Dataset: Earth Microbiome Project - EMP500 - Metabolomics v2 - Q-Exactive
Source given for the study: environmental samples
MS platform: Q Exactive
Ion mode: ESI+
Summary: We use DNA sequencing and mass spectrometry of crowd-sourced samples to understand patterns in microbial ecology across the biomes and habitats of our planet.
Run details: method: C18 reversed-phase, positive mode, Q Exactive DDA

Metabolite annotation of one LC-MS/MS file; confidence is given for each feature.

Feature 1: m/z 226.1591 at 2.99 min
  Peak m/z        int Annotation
    58.066          3
    91.054        100    C7H7+
   134.096         30 C9H12N+ (loss of C7H8)
   181.101         18 C14H13+ (loss of C2H7N)
   226.159         75 precursor
Ion formula C16H20N+; adduct and structure open.

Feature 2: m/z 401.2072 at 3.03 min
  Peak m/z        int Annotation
    72.081         84  C4H10N+
    89.107          3
   107.049         28   C7H7O+
   123.044         23  C7H7O2+
   137.060          1
   149.060         10  C9H9O2+
   165.055         21  C9H9O3+
   178.086          2
   219.148          4 C13H19N2O+
   220.133        100 C13H18NO2+
   235.144          4 C13H19N2O2+
   236.128         90 C13H18NO3+
   237.160         66 C13H21N2O2+
   253.155         71 C13H21N2O3+
   383.194          1
   401.207         43 precursor
C22H29N2O5+; most likely C22H28N2O5 as [M+H]+. No structure assigned.
Ranked candidates for C22H28N2O5 [M+H]+: O=C(CCc1ccc(O)cc1)NCCCCNC(=O)CCc1ccc(O)c(O)c1 (in silico) (0.21); other (0.79)

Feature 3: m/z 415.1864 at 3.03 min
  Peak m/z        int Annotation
    72.081         18  C4H10N+
    79.089          4
    80.054          4
    89.055          4
    89.060         25
   133.086         12
   163.039         61  C9H7O3+
   165.055         10  C9H9O3+
   236.128         35 C13H18NO3+
   253.155        100 C13H21N2O3+
   374.931          5
C22H27N2O6+; most likely C22H26N2O6 as [M+H]+. No structure assigned.
Ranked candidates for C22H26N2O6 [M+H]+: O=C(C=Cc1ccc(O)c(O)c1)NCCCCNC(=O)CCc1ccc(O)c(O)c1 (in silico) (0.22); other (0.78)

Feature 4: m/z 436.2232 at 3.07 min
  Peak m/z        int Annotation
    72.081         15  C4H10N+
   145.028         11  C9H5O2+
   146.036          5
   165.857          4
   203.093          6
   263.070          9 C17H11O3+
   265.086         16 C17H13O3+
   276.342          4
   290.080          9 C18H12NO3+
   291.065         26 C18H11O4+
   293.083          6
   320.129          7 C20H18NO3+
   347.137          6
   348.123         68 C21H18NO4+ (loss of C4H12N2)
   392.324          4
   418.214          5 C25H28N3O3+ (loss of H2O)
   419.197         37 C25H27N2O4+ (loss of NH3)
   436.223        100 precursor
C25H30N3O4+; most likely C25H29N3O4 as [M+H]+. No structure assigned.
Ranked candidates for C25H29N3O4 [M+H]+: Cadabicine, O=C1C=Cc2ccc(O)c(c2)Oc2ccc(cc2)C=CC(=O)NCCCNCCCCN1 (0.22); O=C1C=Cc2ccc(cc2)Oc2cc(ccc2O)C=CC(=O)NCCCNCCCCN1 (in silico) (0.06); other (0.72)

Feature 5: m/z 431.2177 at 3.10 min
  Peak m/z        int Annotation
    72.081         95  C4H10N+
    73.065          1
    89.107          4
   123.044         21  C7H7O2+
   137.060         41  C8H9O2+
   159.065          1
   165.054         22  C9H9O3+
   179.070         13 C10H11O3+
   216.123          3
   217.127          3
   235.144          5 C13H19N2O2+
   236.128        100 C13H18NO3+
   237.131          1
   249.160          4
   250.144         84 C14H20NO3+
   253.155         71 C13H21N2O3+
   267.170         62 C14H23N2O3+
   413.206          1
   431.217         41 precursor
C23H31N2O6+; most likely C23H30N2O6 as [M+H]+. No structure assigned. Likely class: Phenols.
Ranked candidates for C23H30N2O6 [M+H]+: COc1cc(CCC(=O)NCCCCNC(=O)CCc2ccc(O)c(O)c2)ccc1O (in silico) (0.20); COc1ccc(CCC(=O)NCCCCNC(=O)CCc2ccc(O)c(O)c2)cc1O (in silico) (0.03); other (0.77)

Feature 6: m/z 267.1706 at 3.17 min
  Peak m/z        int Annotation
    72.081          9  C4H10N+
   134.060          7  C8H8NO+
   140.071          6 C7H10NO2+
   151.086          5 C8H11N2O+
   152.071        100 C8H10NO2+
   169.097          7 C8H13N2O2+ (loss of C6H10O)
   171.832          5
   250.144         14 C14H20NO3+ (loss of NH3)
   267.170         65 precursor
C14H23N2O3+; most likely C14H22N2O3 as [M+H]+. No structure assigned. Likely class: Pyridines and derivatives.

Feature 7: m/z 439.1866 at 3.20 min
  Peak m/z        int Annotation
    70.065          5   C4H8N+
    72.081         79  C4H10N+
    86.060          7  C4H8NO+
    98.060         14  C5H8NO+
   137.060         11  C8H9O2+
   201.054         88 C12H9O3+
   244.060          4 C13H10NO4+
   256.061         39 C14H10NO4+
   265.085         11 C17H13O3+
   291.065         19 C18H11O4+
   296.104          4
   297.111          3
   298.109         14
   309.112          4 C19H17O4+
   315.133          6
   323.091         89 C19H15O5+
   394.166          9 C23H24NO5+ (loss of CH3NO)
   414.892          4
   422.160         83 C24H24NO6+ (loss of NH3)
   439.186        100 precursor
Best ion formula, uncertain: C24H27N2O6+.

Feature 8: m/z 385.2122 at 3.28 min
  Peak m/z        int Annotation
    72.081         38  C4H10N+
    89.107          1
   107.049         30   C7H7O+
   121.065          1
   149.060          9  C9H9O2+
   178.086          1
   219.149          4 C13H19N2O+
   220.133        100 C13H18NO2+
   237.160         74 C13H21N2O2+
   385.212         20 precursor
Ion formula C22H29N2O4+; adduct and structure open.

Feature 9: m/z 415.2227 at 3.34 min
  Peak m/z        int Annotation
    72.081         87  C4H10N+
    73.029          2
    80.055          1
    89.060          8
    89.107          3
   107.049         27   C7H7O+
   121.065          2
   133.086          4
   137.060         43  C8H9O2+
   149.060         12  C9H9O2+
   177.111          1
   178.086          3
   179.070         11 C10H11O3+
   219.150          4
   220.133        100 C13H18NO2+
   221.136          2
   237.160         65 C13H21N2O2+
   249.159          4
   250.144         75 C14H20NO3+
   267.170         59 C14H23N2O3+
   397.213          2
   415.223         39 precursor
C23H31N2O5+; most likely C23H30N2O5 as [M+H]+. No structure assigned.
Ranked candidates for C23H30N2O5 [M+H]+: COc1cc(CCC(=O)NCCCCNC(=O)CCc2ccc(O)cc2)ccc1O (in silico) (0.20); other (0.80)

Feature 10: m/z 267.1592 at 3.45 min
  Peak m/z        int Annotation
    59.050         16
    79.054         13
    93.070         18    C7H9+
   107.085         35   C8H11+
   119.085          8   C9H11+
   121.101         31   C9H13+
   123.080         12  C8H11O+
   125.096          8  C8H13O+
   145.101         17  C11H13+
   147.080         19 C10H11O+
   159.116         10  C12H15+
   161.133         23  C12H17+
   175.148          8 C13H19+ (loss of C2H4O4)
   185.132         38 C14H17+ (loss of CH6O4)
   193.086         13 C11H13O3+ (loss of C4H10O)
   203.143         75 C14H19O+ (loss of CH2O2 + H2O)
   207.139         10 C13H19O2+ (loss of C2H4O2)
   221.153         13 C14H21O2+ (loss of CH2O2)
   231.138         25 C15H19O2+ (loss of 2 H2O)
   249.148         75 C15H21O3+ (loss of H2O)
   250.145          9
   267.158        100 precursor
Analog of Terrecyclic Acid (C=C1C(=O)CC2C3CCC(C(=O)O)C12CC3(C)C); mass difference +18.0106, +H2O. 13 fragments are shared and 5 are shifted. Ion formula C15H23O4+. Treat the relationship as a lead only.

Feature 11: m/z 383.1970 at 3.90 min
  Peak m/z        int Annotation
    63.950          4
    72.081         14  C4H10N+
   103.054          6    C8H7+
   115.086          5 C5H11N2O+
   131.049        100   C9H7O+
   137.060          8  C8H9O2+
   202.122         22 C13H16NO+
   219.149         18 C13H19N2O+
   236.128         13 C13H18NO3+
   248.914          5
   253.155         13 C13H21N2O3+
   279.132          5
   334.107          5
   383.196         17 precursor
C22H27N2O4+; most likely C22H26N2O4 as [M+H]+. No structure assigned.
Ranked candidates for C22H26N2O4 [M+H]+: O=C(C=Cc1ccccc1)NCCCCNC(=O)CCc1ccc(O)c(O)c1 (in silico) (0.19); other (0.81)

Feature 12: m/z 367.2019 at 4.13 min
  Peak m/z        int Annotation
    72.081         12  C4H10N+
   103.054          7    C8H7+
   107.049          2
   115.087          3
   131.049        100   C9H7O+
   147.047          2
   196.075          1
   202.123         22 C13H16NO+
   219.149         21 C13H19N2O+
   220.133         10 C13H18NO2+
   237.160         10 C13H21N2O2+
   263.139          6 C14H19N2O3+
   351.674          1
   367.203         14 precursor
C22H27N2O3+; most likely C22H26N2O3 as [M+H]+. No structure assigned.
Ranked candidates for C22H26N2O3 [M+H]+: O=C(C=Cc1ccccc1)NCCCCNC(=O)CCc1ccc(O)cc1 (in silico) (0.13); O=C(C=Cc1ccccc1)NCCCCNC(=O)C(O)Cc1ccccc1 (in silico) (0.05); other (0.82)

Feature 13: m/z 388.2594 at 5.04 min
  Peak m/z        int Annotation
    57.070          5    C4H9+
    58.066         11   C3H8N+
    76.076         54 C3H10NO+
   115.086          9 C5H11N2O+
   127.087          9 C6H11N2O+
   127.111          3
   130.065         12   C9H8N+
   132.081          4
   144.081          2
   159.092        100 C10H11N2+
   169.076          3
   170.060          6 C11H8NO+
   187.086         24 C11H11N2O+
   188.071          7 C11H10NO2+
   241.191         17 C13H25N2O2+
   245.128          2
   253.191         12 C14H25N2O2+
   267.186          4
   285.196         40 C18H25N2O+
   295.180          2
   313.191         14 C19H25N2O2+ (loss of C3H9NO)
   370.248         12 C22H32N3O2+ (loss of H2O)
C22H34N3O3+; most likely C22H33N3O3 as [M+H]+. No structure assigned.

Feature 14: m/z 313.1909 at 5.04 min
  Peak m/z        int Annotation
    57.070          8    C4H9+
    67.055          1
    85.101          1
   127.112          3
   130.065          6   C9H8N+
   132.081          6  C9H10N+
   146.060          2
   159.092        100 C10H11N2+
   169.076         11 C11H9N2+
   170.060         15 C11H8NO+
   187.086         43 C11H11N2O+
   188.070          5 C11H10NO2+
   267.185          6 C18H23N2+ (loss of CH2O2)
   285.196         18 C18H25N2O+ (loss of CO)
   295.181          1
   313.191          5 precursor
Ion formula C19H25N2O2+; adduct and structure open. Likely class: Carboxylic acids and derivatives.

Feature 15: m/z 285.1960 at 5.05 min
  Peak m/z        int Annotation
    57.070         10    C4H9+
    67.055          3
    81.070          3
    82.946          3
    97.853          3
   127.111          4
   132.081         13  C9H10N+
   133.063          3
   159.092        100 C10H11N2+
   240.231         11
   256.157          5
   265.164          8
   267.186          3
   285.195          8 precursor
Best ion formula, uncertain: C18H25N2O+.

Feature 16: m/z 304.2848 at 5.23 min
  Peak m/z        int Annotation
    56.050          9   C3H6N+
    57.070         25    C4H9+
    58.066         11   C3H8N+
    71.086         20   C5H11+
    74.060         14  C3H8NO+
    85.101         13   C6H13+
    88.076         20 C4H10NO+
   100.959          3
   122.081         28 C4H12NO3+
   241.874          3
   256.264         10 C16H34NO+ (loss of CH4O2)
   304.284        100 precursor
Ion formula C17H38NO3+; adduct and structure open. Likely class: Organonitrogen compounds.

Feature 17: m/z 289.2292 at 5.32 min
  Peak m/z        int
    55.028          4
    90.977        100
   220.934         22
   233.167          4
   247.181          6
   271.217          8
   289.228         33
No annotation.

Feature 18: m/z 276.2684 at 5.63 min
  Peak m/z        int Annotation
    58.066         16   C3H8N+
    67.055          5    C5H7+
    70.977          4
    79.054          4    C6H7+
    91.054         53    C7H7+
    93.070          7    C7H9+
   107.086          6   C8H11+
   162.995          4
   164.147          4
   184.206         31 C12H26N+ (loss of C7H8)
   184.780          4
   276.268        100 precursor
Ion formula C19H34N+; adduct and structure open.

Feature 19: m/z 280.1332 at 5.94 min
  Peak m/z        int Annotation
    67.055          1
    81.070          1
    91.054          2
    95.085          1
   105.070         71    C8H9+
   117.070          1
   130.065          3
   142.065          2
   143.073          5
   156.081          7 C11H10N+
   188.070          9 C11H10NO2+ (loss of C7H8)
   202.086          6 C12H12NO2+ (loss of C6H6)
   219.104          2
   234.128        100 C17H16N+ (loss of CH2O2)
   280.133         28 precursor
C18H18NO2+; most likely C18H17NO2 as [M+H]+. No structure assigned.

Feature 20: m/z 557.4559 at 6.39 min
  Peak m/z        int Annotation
    55.055         13    C4H7+
    67.055         23    C5H7+
    69.070         13    C5H9+
    81.070         33    C6H9+
    83.086         15   C6H11+
    93.070         15    C7H9+
    95.086         34   C7H11+
   105.070         15    C8H9+
   107.086         11   C8H11+
   109.101         13   C8H13+
   119.086         29   C9H11+
   121.101          9   C9H13+
   131.086         17  C10H11+
   133.101         14  C10H13+
   145.101         15  C11H13+
   147.117         11  C11H15+
   159.117          9  C12H15+
   161.132         12  C12H17+
   173.133         10  C13H17+
   175.148         17  C13H19+
   187.148         11  C14H19+
   557.456        100 precursor
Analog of DG 36:6; mass difference -56.0262, -C3H4O. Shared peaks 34, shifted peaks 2. So [M+H]+ of C36H60O4. The scaffold is a hypothesis.

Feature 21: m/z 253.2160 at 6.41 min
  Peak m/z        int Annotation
    55.055         13    C4H7+
    67.055         30    C5H7+
    69.070         36    C5H9+
    71.086        100   C5H11+
    79.054         17    C6H7+
    81.070         54    C6H9+
    83.086         26   C6H11+
    85.065         13   C5H9O+
    93.070         30    C7H9+
    95.085         46   C7H11+
    97.065         14   C6H9O+
    97.101         18   C7H13+
    99.080         62  C6H11O+
   109.101         21   C8H13+
   119.086         15   C9H11+
   121.101         46   C9H13+
   123.117         11   C9H15+
   133.101         13  C10H13+
   135.117         12  C10H15+
   147.117         12
   217.195         19 C16H25+ (loss of 2 H2O)
   253.216         24 precursor
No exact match. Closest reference: FA 18:2;O ([M+H-H2O]+ 279.2319), shifted by -26.0157 (-C2H2). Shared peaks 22, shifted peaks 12. Ion formula C16H29O2+. The link is tentative.

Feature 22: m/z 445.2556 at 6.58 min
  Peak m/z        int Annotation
    60.921          1
   109.924          1
   167.104          2 C8H16NaO2+
   171.005          2
   177.191          1
   185.115         12 C8H18NaO3+
   189.016          7 C8H6NaO4+
   196.972          1
   301.141          9 C16H22NaO4+
   332.249          1
   333.131         15 C16H22NaO6+
   445.256        100 precursor
C24H38NaO6+; most likely C24H38O6 as [M+Na]+. No structure assigned.

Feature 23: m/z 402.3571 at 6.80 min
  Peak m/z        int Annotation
    57.070          2
    71.086          3
    83.085          2
    85.101          2
    95.085          1
   283.263        100 C18H35O2+
   335.208         10
   402.357         22 precursor
Ion formula C23H48NO4+; adduct and structure open.
Ranked candidates for C23H48NO4 [M]+: 2-hexadecanoyloxyethyl-bis(2-hydroxyethyl)-methylazanium, CCCCCCCCCCCCCCCC(=O)OCC[N+](C)(CCO)CCO (0.37); other (0.63)

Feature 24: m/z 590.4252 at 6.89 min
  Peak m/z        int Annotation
    57.070         17    C4H9+
    71.086         39   C5H11+
    85.101         22   C6H13+
    87.044         13  C4H7O2+
    89.060        100
    93.070          4    C7H9+
   121.065         23   C8H9O+
   131.070          5 C6H11O3+
   133.086         60
   135.080          3  C9H11O+
   147.080          9 C10H11O+
   149.096          5 C10H13O+
   163.111          4 C11H15O+
   165.091         16 C10H13O2+
   177.112         13
   209.116          4 C12H17O3+
   247.205         20 C17H27O+
   273.220          2
   291.232         26 C19H31O2+
   335.259          4
   447.257          3
   573.401          2 C31H57O9+ (loss of NH3)
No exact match. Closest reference: Nonoxynol-9, CCCCCCCCCc1ccc(OCCOCCOCCOCCOCCOCCOCCOCCOCCO)cc1 ([M+NH4]+ 634.4525), shifted by -44.0262 (-C2H4O). 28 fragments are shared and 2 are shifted. That gives C31H56O9 ([M+NH4]+).

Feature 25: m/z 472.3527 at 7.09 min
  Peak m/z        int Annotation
    58.066          6   C3H8N+
    76.076         48 C3H10NO+
   115.087         10 C5H11N2O+
   127.086          9 C6H11N2O+
   130.056          2
   130.065         11   C9H8N+
   132.081          5  C9H10N+
   146.059          3
   159.092        100 C10H11N2+
   170.061          4
   187.086         19 C11H11N2O+
   188.071          8 C11H10NO2+
   200.954          3
   325.285         11 C19H37N2O2+
   337.285          6 C20H37N2O2+
   369.290         24 C24H37N2O+
   397.284         10 C25H37N2O2+ (loss of C3H9NO)
   405.246          3
   443.705          3
   454.344          7 C28H44N3O2+ (loss of H2O)
C28H46N3O3+; most likely C28H45N3O3 as [M+H]+. No structure assigned.
